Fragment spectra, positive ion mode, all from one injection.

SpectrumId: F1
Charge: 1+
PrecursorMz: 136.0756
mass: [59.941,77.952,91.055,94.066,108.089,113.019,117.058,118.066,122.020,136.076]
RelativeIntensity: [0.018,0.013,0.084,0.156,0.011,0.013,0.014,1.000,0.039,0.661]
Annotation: Ion formula C8H10NO+; adduct and structure open. Possibly formed in the source. (p = 1.00).
Peak formulas, by exact mass: m/z 91.055 C7H7+ (loss of CH3NO); m/z 94.066 C6H8N+ (loss of C2H2O); m/z 118.066 C8H8N+ (loss of H2O); m/z 136.076 C8H10NO+ precursor

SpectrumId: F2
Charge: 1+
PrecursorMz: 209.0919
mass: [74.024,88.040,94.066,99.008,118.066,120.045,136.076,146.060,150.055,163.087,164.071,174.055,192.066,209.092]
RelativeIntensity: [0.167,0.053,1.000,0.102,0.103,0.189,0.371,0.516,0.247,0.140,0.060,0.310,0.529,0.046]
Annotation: Kynurenine, C10H12N2O3, [M+H]+, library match (level 2). SMILES Nc1ccccc1C(=O)CC(N)C(=O)O.
Peak formulas, by exact mass: m/z 74.024 C2H4NO2+; m/z 88.040 C3H6NO2+; m/z 94.066 C6H8N+ from *c1ccccc1N; m/z 99.008 C4H3O3+; m/z 118.066 C8H8N+ (loss of C2H5NO3); m/z 120.045 C7H6NO+ from *C(=O)c1ccccc1N; m/z 136.076 C8H10NO+ from *CC(=O)c1ccccc1N; m/z 146.060 C9H8NO+ (loss of CH5NO2); m/z 150.055 C8H8NO2+ (loss of C2H5NO); m/z 163.087 C9H11N2O+ (loss of CH2O2); m/z 164.071 C9H10NO2+ (loss of CH3NO); m/z 174.055 C10H8NO2+ (loss of H2O + NH3); m/z 192.066 C10H10NO3+ (loss of NH3); m/z 209.092 C10H13N2O3+ precursor

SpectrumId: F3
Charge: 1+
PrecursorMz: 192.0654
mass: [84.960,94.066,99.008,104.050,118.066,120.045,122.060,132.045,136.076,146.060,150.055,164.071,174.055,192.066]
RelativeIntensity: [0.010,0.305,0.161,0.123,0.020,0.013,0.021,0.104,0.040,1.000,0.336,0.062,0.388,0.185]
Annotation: Ion formula C10H10NO3+; adduct and structure open. (p = 1.00) Possibly an in-source product of F2.
Peak formulas, by exact mass: m/z 94.066 C6H8N+ (loss of C4H2O3); m/z 99.008 C4H3O3+ (loss of C6H7N); m/z 104.050 C7H6N+ (loss of C3H4O3); m/z 132.045 C8H6NO+ (loss of C2H4O2); m/z 146.060 C9H8NO+ (loss of CH2O2); m/z 150.055 C8H8NO2+ (loss of C2H2O); m/z 164.071 C9H10NO2+ (loss of CO); m/z 174.055 C10H8NO2+ (loss of H2O); m/z 192.066 C10H10NO3+ precursor

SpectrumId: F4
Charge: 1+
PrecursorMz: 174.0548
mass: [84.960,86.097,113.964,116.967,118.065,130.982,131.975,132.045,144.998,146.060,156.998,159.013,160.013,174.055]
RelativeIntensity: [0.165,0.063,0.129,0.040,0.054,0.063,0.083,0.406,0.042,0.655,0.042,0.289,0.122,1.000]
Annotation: Ion formula C10H8NO2+; adduct and structure open. Possibly formed in the source. (p = 1.00).
Peak formulas, by exact mass: m/z 118.065 C8H8N+ (loss of C2O2); m/z 132.045 C8H6NO+ (loss of C2H2O); m/z 146.060 C9H8NO+ (loss of CO); m/z 174.055 C10H8NO2+ precursor

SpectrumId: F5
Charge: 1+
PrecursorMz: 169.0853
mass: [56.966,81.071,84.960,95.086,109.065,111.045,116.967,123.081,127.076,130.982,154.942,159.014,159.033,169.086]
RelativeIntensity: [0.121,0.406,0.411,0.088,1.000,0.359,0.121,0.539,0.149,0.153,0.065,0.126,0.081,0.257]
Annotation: Likely formula C9H12O3 ([M+H]+, ion C9H13O3+). (p = 0.90).
Structure candidates for C9H12O3 [M+H]+, most likely first: 3-methyl-2-(3-oxobutyl)-2H-furan-5-one, CC(=O)CCC1OC(=O)C=C1C, p=18%; 3,5-dimethyl-5-(2-oxopropyl)furan-2-one, CC(=O)CC1(C)C=C(C)C(=O)O1, p=14%; CC(=O)CCC1=C(C)COC1=O (in silico), p=7%; CC(=O)CC1OC(=O)C(C)=C1C (in silico), p=3%; not listed, p=58%
Peak formulas, by exact mass: m/z 81.071 C6H9+ (loss of C3H4O3); m/z 95.086 C7H11+ (loss of C2H2O3); m/z 109.065 C7H9O+ (loss of C2H4O2); m/z 111.045 C6H7O2+ (loss of C3H6O); m/z 123.081 C8H11O+ (loss of CH2O2); m/z 127.076 C7H11O2+ (loss of C2H2O); m/z 169.086 C9H13O3+ precursor

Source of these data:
MS platform: Q Exactive
Preparation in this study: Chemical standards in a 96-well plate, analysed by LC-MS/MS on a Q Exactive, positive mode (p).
Study design: A plate of chemical standards run on a Q Exactive to build reference MS/MS spectra for the GNPS library using the MSMS-Chooser workflow. Each well holds a different standard, so there is no experimental comparison.
Method: Q Exactive, positive mode, LC-MS/MS
Run type: standard
Title: MSMS-Chooser - GNPS00006
MassIVE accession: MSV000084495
